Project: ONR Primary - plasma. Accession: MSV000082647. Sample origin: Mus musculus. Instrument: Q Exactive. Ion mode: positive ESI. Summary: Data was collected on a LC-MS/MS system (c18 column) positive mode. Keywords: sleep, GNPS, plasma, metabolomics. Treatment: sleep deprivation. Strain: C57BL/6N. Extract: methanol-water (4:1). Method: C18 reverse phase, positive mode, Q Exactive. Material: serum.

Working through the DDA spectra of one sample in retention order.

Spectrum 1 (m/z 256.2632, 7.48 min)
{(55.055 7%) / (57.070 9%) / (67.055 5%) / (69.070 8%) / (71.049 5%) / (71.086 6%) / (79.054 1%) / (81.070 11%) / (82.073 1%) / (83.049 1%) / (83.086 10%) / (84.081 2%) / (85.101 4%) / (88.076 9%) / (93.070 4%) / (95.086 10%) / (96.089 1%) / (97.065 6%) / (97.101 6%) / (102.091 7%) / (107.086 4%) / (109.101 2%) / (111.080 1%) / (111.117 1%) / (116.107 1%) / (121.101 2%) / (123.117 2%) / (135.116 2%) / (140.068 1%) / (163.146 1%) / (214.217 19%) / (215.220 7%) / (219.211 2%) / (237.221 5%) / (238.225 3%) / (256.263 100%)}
Composition C16H34NO+; not identified further. (p = 1.00).
Peaks:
256.263 precursor
214.217 C13H28NO+ (C3H6 lost)
135.116 C10H15+
123.117 C9H15+
121.101 C9H13+
116.107 C6H14NO+
111.117 C8H15+
111.080 C7H11O+
109.101 C8H13+
107.086 C8H11+
102.091 C5H12NO+
97.101 C7H13+
97.065 C6H9O+
95.086 C7H11+
93.070 C7H9+
88.076 C4H10NO+
85.101 C6H13+
84.081 C5H10N+
83.086 C6H11+
83.049 C5H7O+
81.070 C6H9+
79.054 C6H7+
71.086 C5H11+
71.049 C4H7O+
69.070 C5H9+
67.055 C5H7+
57.070 C4H9+
55.055 C4H7+

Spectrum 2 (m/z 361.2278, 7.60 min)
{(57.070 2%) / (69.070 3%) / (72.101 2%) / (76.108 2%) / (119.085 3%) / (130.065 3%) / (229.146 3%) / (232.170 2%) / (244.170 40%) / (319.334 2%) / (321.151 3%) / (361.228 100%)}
Likely formula C24H28N2O ([M+H]+, ion C24H29N2O+). (p = 0.71).
Structure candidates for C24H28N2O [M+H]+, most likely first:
5,7-ditert-butyl-2-(1H-indol-3-ylmethyl)-1,3-benzoxazole, CC(C)(C)c1cc(C(C)(C)C)c2oc(Cc3c[nH]c4ccccc34)nc2c1 (43%)
CC(C)(C)c1ccc2c(c1)C1OCCCC1C(c1cccc3[nH]ccc13)N2 (5%)
Cn1cc(C23CC(CC(C)(C)C)(C2)C3)cc1C(=O)n1ccc2ccccc21 (3%)
something else (49%)
Peaks:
361.228 precursor
244.170 C16H22NO+
232.170 C15H22NO+
130.065 C9H8N+
119.085 C9H11+
69.070 C5H9+
57.070 C4H9+

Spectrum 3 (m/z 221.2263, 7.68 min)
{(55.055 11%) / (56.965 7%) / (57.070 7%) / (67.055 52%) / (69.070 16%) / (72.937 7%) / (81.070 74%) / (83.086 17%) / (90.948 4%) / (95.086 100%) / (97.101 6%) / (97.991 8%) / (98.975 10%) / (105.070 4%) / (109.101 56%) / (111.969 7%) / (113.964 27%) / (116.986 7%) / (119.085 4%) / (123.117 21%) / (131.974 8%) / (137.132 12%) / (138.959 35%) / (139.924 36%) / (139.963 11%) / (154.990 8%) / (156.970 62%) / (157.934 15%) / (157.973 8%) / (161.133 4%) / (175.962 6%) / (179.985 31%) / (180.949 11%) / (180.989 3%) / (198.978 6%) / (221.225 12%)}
Composition C16H29+; not identified further. (p = 0.95).
Peaks:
221.225 precursor
137.132 C10H17+ (C6H12 lost)
123.117 C9H15+ (C7H14 lost)
109.101 C8H13+
97.101 C7H13+
95.086 C7H11+
83.086 C6H11+
81.070 C6H9+
69.070 C5H9+
67.055 C5H7+
57.070 C4H9+
55.055 C4H7+

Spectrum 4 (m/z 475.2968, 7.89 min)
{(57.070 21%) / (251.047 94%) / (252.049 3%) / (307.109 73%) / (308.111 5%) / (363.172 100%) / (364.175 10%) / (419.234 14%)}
Likely formula C28H43O4P ([M+H]+, ion C28H44O4P+). Class: Organic phosphoric acids and derivatives. (p = 0.90).
Structure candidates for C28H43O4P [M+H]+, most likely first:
bis(2,4-ditert-butylphenyl) hydrogen phosphate, CC(C)(C)c1ccc(OP(=O)(O)Oc2ccc(C(C)(C)C)cc2C(C)(C)C)c(C(C)(C)C)c1 (30%)
bis(2,6-ditert-butylphenyl) hydrogen phosphate, CC(C)(C)c1cccc(C(C)(C)C)c1OP(=O)(O)Oc1c(C(C)(C)C)cccc1C(C)(C)C (7%)
CC(C)(C)CC(C)(C)c1ccc(OP(=O)(O)Oc2ccc(C(C)(C)CC(C)(C)C)cc2)cc1 (4%)
bis(3,5-ditert-butylphenyl) hydrogen phosphate, CC(C)(C)c1cc(OP(=O)(O)Oc2cc(C(C)(C)C)cc(C(C)(C)C)c2)cc(C(C)(C)C)c1 (3%)
something else (56%)
Peaks:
419.234 C24H36O4P+ (C4H8 lost)
363.172 C20H28O4P+
307.109 C16H20O4P+
251.047 C12H12O4P+
57.070 C4H9+

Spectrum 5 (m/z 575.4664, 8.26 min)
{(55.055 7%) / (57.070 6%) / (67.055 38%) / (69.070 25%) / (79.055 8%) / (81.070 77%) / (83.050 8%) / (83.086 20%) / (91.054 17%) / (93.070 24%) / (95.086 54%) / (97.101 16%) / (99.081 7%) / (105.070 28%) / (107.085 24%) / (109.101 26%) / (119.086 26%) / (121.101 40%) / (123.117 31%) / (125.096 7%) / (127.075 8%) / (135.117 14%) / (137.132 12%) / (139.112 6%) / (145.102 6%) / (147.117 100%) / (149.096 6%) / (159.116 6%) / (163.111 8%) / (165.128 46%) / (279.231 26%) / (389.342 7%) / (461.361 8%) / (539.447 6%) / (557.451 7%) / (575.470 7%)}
Tentative composition C36H63O5+. (p = 0.78).
Peaks:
575.470 precursor
539.447 C36H59O3+ (2 H2O lost)
461.361 C29H49O4+
389.342 C26H45O2+
279.231 C18H31O2+
165.128 C11H17O+
163.111 C11H15O+
159.116 C12H15+
149.096 C10H13O+
147.117 C11H15+
145.102 C11H13+
139.112 C9H15O+
137.132 C10H17+
135.117 C10H15+
127.075 C7H11O2+
125.096 C8H13O+
123.117 C9H15+
121.101 C9H13+
119.086 C9H11+
109.101 C8H13+
107.085 C8H11+
105.070 C8H9+
99.081 C6H11O+
97.101 C7H13+
95.086 C7H11+
93.070 C7H9+
91.054 C7H7+
83.086 C6H11+
83.050 C5H7O+
81.070 C6H9+
79.055 C6H7+
69.070 C5H9+
67.055 C5H7+
57.070 C4H9+
55.055 C4H7+

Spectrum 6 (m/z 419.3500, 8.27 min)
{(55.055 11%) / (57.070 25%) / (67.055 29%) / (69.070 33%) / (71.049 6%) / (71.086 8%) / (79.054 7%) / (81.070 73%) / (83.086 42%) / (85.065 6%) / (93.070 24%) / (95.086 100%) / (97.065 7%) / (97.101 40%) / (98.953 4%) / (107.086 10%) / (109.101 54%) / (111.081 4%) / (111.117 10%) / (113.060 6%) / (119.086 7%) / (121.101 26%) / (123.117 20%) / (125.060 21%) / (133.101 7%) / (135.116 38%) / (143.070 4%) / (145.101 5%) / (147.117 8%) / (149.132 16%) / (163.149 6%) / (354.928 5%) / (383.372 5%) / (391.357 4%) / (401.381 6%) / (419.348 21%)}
Composition C27H47O3+; not identified further. (p = 0.99).
Peaks:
419.348 precursor
391.357 C26H47O2+ (CO lost)
163.149 C12H19+
149.132 C11H17+
147.117 C11H15+
145.101 C11H13+
143.070 C7H11O3+
135.116 C10H15+
133.101 C10H13+
125.060 C7H9O2+
123.117 C9H15+
121.101 C9H13+
119.086 C9H11+
113.060 C6H9O2+
111.117 C8H15+
111.081 C7H11O+
109.101 C8H13+
107.086 C8H11+
97.101 C7H13+
97.065 C6H9O+
95.086 C7H11+
93.070 C7H9+
85.065 C5H9O+
83.086 C6H11+
81.070 C6H9+
79.054 C6H7+
71.086 C5H11+
71.049 C4H7O+
69.070 C5H9+
67.055 C5H7+
57.070 C4H9+
55.055 C4H7+

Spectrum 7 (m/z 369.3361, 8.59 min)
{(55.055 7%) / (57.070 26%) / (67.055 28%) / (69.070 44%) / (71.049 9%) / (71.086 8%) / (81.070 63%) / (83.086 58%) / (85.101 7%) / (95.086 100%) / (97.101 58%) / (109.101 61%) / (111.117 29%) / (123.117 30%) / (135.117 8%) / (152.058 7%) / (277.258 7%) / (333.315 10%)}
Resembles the [M+H]+ spectrum of FA 22:1 (m/z 339.3258); the precursor differs by +CH2O. Likely C23H44O3, observed as [M+H]+. The scaffold is a hypothesis.
Peaks:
333.315 C23H41O+ (2 H2O lost)
135.117 C10H15+
123.117 C9H15+
111.117 C8H15+
109.101 C8H13+
97.101 C7H13+
95.086 C7H11+
85.101 C6H13+
83.086 C6H11+
81.070 C6H9+
71.086 C5H11+
71.049 C4H7O+
69.070 C5H9+
67.055 C5H7+
57.070 C4H9+
55.055 C4H7+

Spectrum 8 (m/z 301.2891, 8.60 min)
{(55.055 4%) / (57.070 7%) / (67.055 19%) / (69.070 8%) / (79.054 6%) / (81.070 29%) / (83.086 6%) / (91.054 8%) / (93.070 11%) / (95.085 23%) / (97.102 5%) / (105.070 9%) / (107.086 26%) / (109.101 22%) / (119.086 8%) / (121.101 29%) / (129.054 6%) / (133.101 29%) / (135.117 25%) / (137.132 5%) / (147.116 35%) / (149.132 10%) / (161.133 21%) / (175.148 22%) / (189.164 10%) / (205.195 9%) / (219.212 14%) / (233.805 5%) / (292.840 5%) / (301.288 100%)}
Composition C22H37+; not identified further. (p = 0.97).
Peaks:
301.288 precursor
205.195 C15H25+ (C7H12 lost)
189.164 C14H21+
175.148 C13H19+
161.133 C12H17+
149.132 C11H17+
147.116 C11H15+
137.132 C10H17+
135.117 C10H15+
133.101 C10H13+
121.101 C9H13+
119.086 C9H11+
109.101 C8H13+
107.086 C8H11+
105.070 C8H9+
97.102 C7H13+
95.085 C7H11+
93.070 C7H9+
91.054 C7H7+
83.086 C6H11+
81.070 C6H9+
79.054 C6H7+
69.070 C5H9+
67.055 C5H7+
57.070 C4H9+
55.055 C4H7+

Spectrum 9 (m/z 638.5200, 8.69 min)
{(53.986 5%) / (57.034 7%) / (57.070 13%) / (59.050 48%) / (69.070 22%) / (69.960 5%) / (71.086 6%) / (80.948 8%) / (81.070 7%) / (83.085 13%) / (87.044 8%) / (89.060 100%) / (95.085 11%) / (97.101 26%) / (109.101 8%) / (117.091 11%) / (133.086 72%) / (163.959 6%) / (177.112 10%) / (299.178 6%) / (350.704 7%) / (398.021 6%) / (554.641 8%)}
Likely formula C34H68O9 ([M+NH4]+, ion C34H72NO9+). Class: Organooxygen compounds. (p = 0.93).
Structure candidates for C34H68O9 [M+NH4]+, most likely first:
CCCCCCCCC=CCCCCCCCCOCCOCCOCCOCCOCCOCCOCCOCCO (53%)
CCCCCCCCC=CCCCCCCCCC(O)COCCOCCOCCOCCOCCOCCOCCO (6%)
something else (41%)
Peaks:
117.091 C6H13O2+
109.101 C8H13+
97.101 C7H13+
95.085 C7H11+
87.044 C4H7O2+
83.085 C6H11+
81.070 C6H9+
71.086 C5H11+
69.070 C5H9+
59.050 C3H7O+
57.070 C4H9+
57.034 C3H5O+

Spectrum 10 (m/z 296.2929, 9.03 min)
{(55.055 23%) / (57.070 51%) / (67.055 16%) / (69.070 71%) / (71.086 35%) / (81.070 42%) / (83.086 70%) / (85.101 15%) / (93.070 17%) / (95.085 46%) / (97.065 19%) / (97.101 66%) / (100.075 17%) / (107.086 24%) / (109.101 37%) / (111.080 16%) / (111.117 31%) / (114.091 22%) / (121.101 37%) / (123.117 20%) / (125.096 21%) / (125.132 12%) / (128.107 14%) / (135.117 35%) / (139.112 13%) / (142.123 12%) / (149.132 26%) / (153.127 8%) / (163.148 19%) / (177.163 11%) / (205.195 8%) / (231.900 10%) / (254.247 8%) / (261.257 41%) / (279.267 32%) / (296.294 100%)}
Composition C19H38NO+; not identified further. Class: Fatty Acyls. (p = 1.00).
Peaks:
296.294 precursor
261.257 C19H33+ (H2O + NH3 lost)
254.247 C16H32NO+ (C3H6 lost)
153.127 C10H17O+
149.132 C11H17+
142.123 C8H16NO+
139.112 C9H15O+
135.117 C10H15+
128.107 C7H14NO+
125.132 C9H17+
125.096 C8H13O+
123.117 C9H15+
121.101 C9H13+
114.091 C6H12NO+
111.117 C8H15+
111.080 C7H11O+
109.101 C8H13+
107.086 C8H11+
100.075 C5H10NO+
97.101 C7H13+
97.065 C6H9O+
95.085 C7H11+
93.070 C7H9+
85.101 C6H13+
83.086 C6H11+
81.070 C6H9+
71.086 C5H11+
69.070 C5H9+
67.055 C5H7+
57.070 C4H9+
55.055 C4H7+

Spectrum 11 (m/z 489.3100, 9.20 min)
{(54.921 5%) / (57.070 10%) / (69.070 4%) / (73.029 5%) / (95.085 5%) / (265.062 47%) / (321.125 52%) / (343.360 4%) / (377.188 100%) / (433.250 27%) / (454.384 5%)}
Likely formula C29H45O4P ([M+H]+, ion C29H46O4P+). Class: Organic phosphoric acids and derivatives. (p = 0.94).
Structure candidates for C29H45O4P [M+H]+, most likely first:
bis(2,4-ditert-butylphenyl) methyl phosphate, COP(=O)(Oc1ccc(C(C)(C)C)cc1C(C)(C)C)Oc1ccc(C(C)(C)C)cc1C(C)(C)C (30%)
Cc1cc(C(C)(C)C)c(OP(=O)(O)Oc2ccc(C(C)(C)C)cc2C(C)(C)C)c(C(C)(C)C)c1 (in silico) (8%)
something else (62%)
Peaks:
433.250 C25H38O4P+ (C4H8 lost)
377.188 C21H30O4P+
321.125 C17H22O4P+
265.062 C13H14O4P+
95.085 C7H11+
57.070 C4H9+

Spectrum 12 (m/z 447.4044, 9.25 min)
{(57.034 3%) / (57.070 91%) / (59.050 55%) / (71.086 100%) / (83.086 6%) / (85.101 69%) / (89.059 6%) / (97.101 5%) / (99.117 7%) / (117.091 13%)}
Likely formula C26H54O5 ([M+H]+, ion C26H55O5+). Class: Organooxygen compounds. (p = 0.97).
Structure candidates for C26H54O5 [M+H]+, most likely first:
CCCCCCCCCCCCCCOCC(C)OCC(C)OCC(C)OCC(C)O (in silico) (16%)
2-[2-[2-(2-octadecoxyethoxy)ethoxy]ethoxy]ethanol, CCCCCCCCCCCCCCCCCCOCCOCCOCCOCCO (5%)
something else (79%)
Peaks:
117.091 C6H13O2+
99.117 C7H15+
97.101 C7H13+
85.101 C6H13+
83.086 C6H11+
71.086 C5H11+
59.050 C3H7O+
57.070 C4H9+

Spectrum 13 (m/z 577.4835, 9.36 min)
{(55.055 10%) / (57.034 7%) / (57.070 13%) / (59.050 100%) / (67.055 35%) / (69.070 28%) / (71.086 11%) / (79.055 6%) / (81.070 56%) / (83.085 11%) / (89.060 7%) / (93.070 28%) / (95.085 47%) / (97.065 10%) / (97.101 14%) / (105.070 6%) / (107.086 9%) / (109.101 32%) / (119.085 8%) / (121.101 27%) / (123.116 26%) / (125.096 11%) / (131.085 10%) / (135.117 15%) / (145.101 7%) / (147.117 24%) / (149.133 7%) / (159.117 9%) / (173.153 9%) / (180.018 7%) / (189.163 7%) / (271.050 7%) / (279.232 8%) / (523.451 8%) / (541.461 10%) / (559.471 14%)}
Level 4: C36H64O5 | [M+H]+.
Peaks:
559.471 C36H63O4+ (H2O lost)
541.461 C36H61O3+ (2 H2O lost)
523.451 C36H59O2+ (3 H2O lost)
279.232 C18H31O2+
173.153 C10H21O2+
159.117 C12H15+
149.133 C11H17+
147.117 C11H15+
145.101 C11H13+
135.117 C10H15+
131.085 C10H11+
125.096 C8H13O+
123.116 C9H15+
121.101 C9H13+
119.085 C9H11+
109.101 C8H13+
107.086 C8H11+
105.070 C8H9+
97.101 C7H13+
97.065 C6H9O+
95.085 C7H11+
93.070 C7H9+
83.085 C6H11+
81.070 C6H9+
79.055 C6H7+
71.086 C5H11+
69.070 C5H9+
67.055 C5H7+
59.050 C3H7O+
57.070 C4H9+
57.034 C3H5O+
55.055 C4H7+

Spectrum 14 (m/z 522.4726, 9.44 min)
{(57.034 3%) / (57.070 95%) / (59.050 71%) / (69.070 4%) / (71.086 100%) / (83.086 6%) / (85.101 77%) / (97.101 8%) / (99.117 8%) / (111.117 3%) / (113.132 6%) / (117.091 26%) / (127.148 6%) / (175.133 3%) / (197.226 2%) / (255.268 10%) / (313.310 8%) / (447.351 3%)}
Likely formula C29H60O6 ([M+NH4]+, ion C29H64NO6+). Class: Organooxygen compounds. (p = 0.95).
Structure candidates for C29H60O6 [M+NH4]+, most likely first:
CCCCCCCCCCCCCCOCC(C)OCC(C)OCC(C)OCC(C)OCC(C)O (in silico) (15%)
something else (85%)
Peaks:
255.268 C17H35O+
127.148 C9H19+
117.091 C6H13O2+
113.132 C8H17+
99.117 C7H15+
97.101 C7H13+
85.101 C6H13+
83.086 C6H11+
71.086 C5H11+
59.050 C3H7O+
57.070 C4H9+

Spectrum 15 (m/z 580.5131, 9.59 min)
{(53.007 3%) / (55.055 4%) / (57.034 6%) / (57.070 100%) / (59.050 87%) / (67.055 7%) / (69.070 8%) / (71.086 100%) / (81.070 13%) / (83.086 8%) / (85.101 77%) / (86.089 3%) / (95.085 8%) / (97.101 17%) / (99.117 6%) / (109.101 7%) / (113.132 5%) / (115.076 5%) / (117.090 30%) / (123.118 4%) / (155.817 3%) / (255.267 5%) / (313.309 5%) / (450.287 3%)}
Likely formula C32H66O7 ([M+NH4]+, ion C32H70NO7+). Class: Organooxygen compounds. (p = 0.93).
Structure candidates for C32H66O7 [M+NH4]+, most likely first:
CCCCCCCCCCCCCCOCC(C)OCC(C)OCC(C)OCC(C)OCC(C)OCC(C)O (in silico) (20%)
something else (80%)
Peaks:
313.309 C20H41O2+
255.267 C17H35O+
117.090 C6H13O2+
115.076 C6H11O2+
113.132 C8H17+
109.101 C8H13+
99.117 C7H15+
97.101 C7H13+
95.085 C7H11+
85.101 C6H13+
83.086 C6H11+
81.070 C6H9+
71.086 C5H11+
69.070 C5H9+
67.055 C5H7+
59.050 C3H7O+
57.070 C4H9+
57.034 C3H5O+
55.055 C4H7+

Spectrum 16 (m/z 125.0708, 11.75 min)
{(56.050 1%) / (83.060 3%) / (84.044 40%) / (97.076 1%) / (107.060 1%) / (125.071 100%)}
Composition C6H9N2O+; not identified further. (p = 1.00).
Peaks:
125.071 precursor
84.044 C4H6NO+ (C2H3N lost)
83.060 C4H7N2+ (C2H2O lost)
